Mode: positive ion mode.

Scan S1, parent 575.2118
{"mzs": [53.0395,69.0343,81.0341,85.0290,95.0497,97.0290,99.0445,107.0495,109.0288,127.0391,131.0492,144.0570,145.0505,145.0645,149.0598,159.0805,173.0600,173.0958,174.1040,197.0600,197.0963,215.0704,233.1172,237.0752,243.1018,261.1120,279.0881,279.1225], "intensities": [2,8,8,6,3,5,3,100,5,10,4,2,2,2,4,27,4,4,40,3,6,5,2,5,3,6,4,59], "annotation": ["","C4H5O+","C5H5O+","C4H5O2+","","C5H5O2+","","C7H7O+","C6H5O2+","C6H7O3+","","","","","","C11H11O+","","","C12H14O+•","","C14H13O+","C13H11O3+","","","","C15H17O4+","","C15H19O5+"]}
ID: The ion is C29H35O12+. (p = 1.00). Collision energy 27.5.

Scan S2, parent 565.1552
{"mzs": [57.0344,73.0292,85.0290,121.0286,153.0183,165.0185,213.0548,287.0550,288.0584,317.0657,433.1131], "intensities": [3,7,2,2,3,1,1,100,1,6,5], "annotation": ["","C3H5O2+","","","","","","C15H11O6+","","C16H13O7+","C21H21O10+ (C5H8O4 lost)"]}
ID: Ion C26H29O14+, likely [M+H]+ of C26H28O14; structure open. Likely class: Flavonoids. (p = 0.98). Collision energy 27.5.

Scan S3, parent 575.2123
{"mzs": [69.0343,81.0340,85.0291,95.0498,97.0290,99.0446,107.0496,108.0529,109.0289,127.0392,145.0497,159.0805,173.0960,174.1040,197.0963,233.0807,233.1158,279.0875,279.1231,297.0971], "intensities": [10,1,4,1,4,2,100,1,1,12,4,3,2,3,1,2,1,2,9,3], "annotation": ["C4H5O+","","","","","","C7H7O+","","","C6H7O3+","","","","","","","","","C15H19O5+",""]}
ID: The ion is C29H35O12+. (p = 1.00). Collision energy 27.5.

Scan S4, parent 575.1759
{"mzs": [69.0343,81.0341,85.0290,91.0547,97.0288,107.0495,109.0289,119.0494,127.0391,131.0491,137.0601,144.0569,145.0500,145.0645,147.0440,149.0595,169.0649,171.0436,173.0597,187.0747,189.0543,197.0598,215.0703,219.0642,233.0815,237.0755,261.0760,279.0848], "intensities": [9,5,5,2,5,100,2,2,9,4,2,3,2,2,4,4,2,2,8,2,2,5,12,2,2,9,3,2], "annotation": ["C4H5O+","C5H5O+","C4H5O2+","","C5H5O2+","C7H7O+","","","C6H7O3+","","","","","","C9H7O2+","","","","C11H9O2+","","","C13H9O2+","C13H11O3+","","","C12H13O5+","",""]}
ID: The ion is C28H31O13+. (p = 0.96). Collision energy 27.5.

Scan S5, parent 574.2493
{"mzs": [69.0342,70.0658,79.0546,81.0704,85.0290,91.0549,93.0705,97.0289,105.0701,117.0701,119.0859,129.0700,131.0863,142.0777,143.0856,145.1013,156.0933,157.1016,161.0597,166.0779,171.1169,173.1320,181.1011,199.1116,217.1224,227.1075,245.1170,263.1273], "intensities": [11,4,7,8,10,7,6,5,12,8,6,18,13,5,39,20,11,4,9,5,99,4,16,44,100,7,35,9], "annotation": ["C4H5O+","","C6H7+","C6H9+","C4H5O2+","C7H7+","C7H9+","C5H5O2+","C8H9+","C9H9+","C9H11+","C10H9+","C10H11+","","C11H11+","C11H13+","C12H12+•","C12H13+","C10H9O2+","","C13H15+","C13H17+","C14H13+","C14H15O+","C14H17O2+","C15H15O2+","C15H17O3+",""]}
ID: Ion C26H40NO13+, likely [M+NH4]+ of C26H36O13; structure open. (p = 0.99). Collision energy 27.5.

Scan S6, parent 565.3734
{"mzs": [55.0551,57.0344,67.0550,69.0707,79.0549,81.0706,83.0499,91.0547,93.0704,95.0860,105.0702,107.0857,109.1015,117.0702,119.0857,121.1014,123.1172,131.0857,133.1013,135.1171,145.1013,149.0961,149.1328,159.1170,167.1063,261.2213,287.1492,335.2577], "intensities": [32,17,88,22,85,80,14,40,86,75,33,61,36,15,35,100,14,40,23,23,19,34,17,16,33,45,50,47], "annotation": ["C4H7+","C3H5O+","C5H7+","C5H9+","C6H7+","C6H9+","C5H7O+","C7H7+","C7H9+","C7H11+","C8H9+","C8H11+","C8H13+","C9H9+","C9H11+","C9H13+","C9H15+","C10H11+","C10H13+","C10H15+","C11H13+","C10H13O+","C11H17+","C12H15+","C10H15O2+","C18H29O+","C14H23O6+",""]}
ID: Ion C32H53O8+, likely [M+H]+ of C32H52O8; structure open. (p = 0.95). Collision energy 27.5.

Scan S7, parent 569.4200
{"mzs": [55.0551,67.0550,69.0706,79.0549,81.0705,83.0862,91.0548,93.0704,95.0499,95.0861,105.0703,107.0859,109.1015,117.0703,119.0859,121.1014,129.0701,131.0857,133.1014,135.1170,143.0860,145.1012,147.1169,157.1012,159.1173,235.1704,261.2220,569.4202], "intensities": [20,65,15,66,71,9,58,68,14,48,36,35,18,19,27,35,8,22,18,13,10,10,12,8,8,8,8,100], "annotation": ["C4H7+","C5H7+","C5H9+","C6H7+","C6H9+","C6H11+","C7H7+","C7H9+","C6H7O+","C7H11+","C8H9+","C8H11+","C8H13+","C9H9+","C9H11+","C9H13+","C10H9+","C10H11+","C10H13+","C10H15+","C11H11+","C11H13+","C11H15+","C12H13+","C12H15+","C15H23O2+","C18H29O+","C36H57O5+ (precursor)"]}
ID: The ion is C36H57O5+. (p = 0.94). Collision energy 27.5.

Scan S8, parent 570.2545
{"mzs": [69.0342,70.0658,79.0549,81.0342,81.0705,91.0548,93.0702,95.0860,97.0654,99.0444,105.0703,107.0859,109.0288,119.0859,121.1014,127.0390,135.1167,145.1010,147.0440,149.0962,163.1117,167.1072,169.0860,191.1070,209.1173,227.1278,353.1597,371.1691], "intensities": [19,16,20,28,34,15,44,22,27,19,31,56,42,19,28,27,18,30,26,15,81,25,80,29,48,100,71,24], "annotation": ["C4H5O+","","C6H7+","C5H5O+","C6H9+","C7H7+","C7H9+","C7H11+","C6H9O+","C5H7O2+","C8H9+","C8H11+","C6H5O2+","C9H11+","C9H13+","C6H7O3+","C10H15+","C11H13+","C9H7O2+","C10H13O+","C11H15O+","C10H15O2+","C9H13O3+","C12H15O2+","C12H17O3+","C12H19O4+","C18H25O7+",""]}
ID: The ion is C27H40NO12+. (p = 0.99). Collision energy 27.5.

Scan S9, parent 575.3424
{"mzs": [55.0550,67.0550,69.0342,69.0707,79.0550,81.0341,81.0705,83.0861,85.0290,87.0083,93.0705,95.0861,97.0289,97.1019,105.0187,105.0702,107.0859,109.0287,109.1016,121.1015,123.1174,127.0389,135.1168,137.1326,149.1329,273.2580,291.2687,309.2791], "intensities": [15,36,19,50,21,15,94,25,54,18,41,100,20,18,19,21,37,19,54,29,35,22,33,19,19,24,19,20], "annotation": ["C4H7+","C5H7+","C4H5O+","C5H9+","C6H7+","C5H5O+","C6H9+","C6H11+","C4H5O2+","C3H3O3+","C7H9+","C7H11+","C5H5O2+","C7H13+","C3H5O4+","C8H9+","C8H11+","C6H5O2+","C8H13+","C9H13+","C9H15+","C6H7O3+","C10H15+","C10H17+","C11H17+","C20H33+","C20H35O+","C20H37O2+"]}
ID: The ion is C29H51O11+. Likely class: Prenol lipids. (p = 0.93). Collision energy 27.5.

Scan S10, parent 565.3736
{"mzs": [55.0552,67.0551,69.0706,79.0549,81.0706,83.0499,91.0548,93.0704,95.0497,95.0861,105.0704,107.0860,109.1014,119.0856,121.1014,123.1172,131.0857,133.1015,135.1168,145.1011,147.1169,149.0966,159.1171,167.1067,261.2213,287.1492,335.2585,547.3754], "intensities": [21,81,21,70,86,15,46,95,13,66,37,54,26,36,100,20,35,27,21,23,17,25,17,29,48,36,58,13], "annotation": ["C4H7+","C5H7+","C5H9+","C6H7+","C6H9+","C5H7O+","C7H7+","C7H9+","C6H7O+","C7H11+","C8H9+","C8H11+","C8H13+","C9H11+","C9H13+","C9H15+","C10H11+","C10H13+","C10H15+","C11H13+","C11H15+","C10H13O+","C12H15+","C10H15O2+","C18H29O+","C14H23O6+","C21H35O3+",""]}
ID: Ion C32H53O8+, likely [M+H]+ of C32H52O8; structure open. (p = 0.95). Collision energy 27.5.

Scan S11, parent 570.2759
{"mzs": [57.0343,58.0659,67.0550,69.0343,69.0706,79.0548,81.0342,81.0705,85.0291,91.0548,93.0703,95.0861,97.0288,97.0652,105.0703,107.0860,109.0285,119.0859,121.1013,123.1173,127.0389,147.1169,165.1274,229.1436,319.1532,337.1641,355.1742,373.1851], "intensities": [14,16,28,38,27,23,32,65,50,26,16,19,19,16,33,16,27,33,18,35,45,100,49,98,14,62,57,16], "annotation": ["C3H5O+","","C5H7+","C4H5O+","C5H9+","C6H7+","C5H5O+","C6H9+","C4H5O2+","C7H7+","C7H9+","C7H11+","C5H5O2+","C6H9O+","C8H9+","C8H11+","C6H5O2+","C9H11+","C9H13+","C9H15+","C6H7O3+","C11H15+","C11H17O+","C12H21O4+","","","",""]}
ID: Ion C24H44NO14+, likely [M+NH4]+ of C24H40O14; structure open. (p = 0.99). Collision energy 27.5.

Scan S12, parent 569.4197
{"mzs": [55.0551,67.0550,69.0706,79.0549,81.0705,83.0863,91.0548,93.0704,95.0496,95.0860,105.0703,107.0859,109.1014,117.0701,119.0857,121.1014,129.0701,131.0857,133.1014,135.1168,143.0856,145.1011,147.1169,157.1014,189.1637,199.1483,217.1586,569.4197], "intensities": [19,75,24,70,73,9,64,76,12,53,34,36,18,19,31,39,6,25,23,16,7,12,11,7,8,9,7,100], "annotation": ["C4H7+","C5H7+","C5H9+","C6H7+","C6H9+","C6H11+","C7H7+","C7H9+","C6H7O+","C7H11+","C8H9+","C8H11+","C8H13+","C9H9+","C9H11+","C9H13+","C10H9+","C10H11+","C10H13+","C10H15+","C11H11+","C11H13+","C11H15+","C12H13+","C14H21+","C15H19+","C15H21O+","C36H57O5+ (precursor)"]}
ID: The ion is C36H57O5+. (p = 0.94). Collision energy 27.5.

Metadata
Study organism: Taraxacum mongolicum
MS platform: Q Exactive
Title: Reference metabolome of Taraxacum mongolicum, several tissues, redundant spectra removed
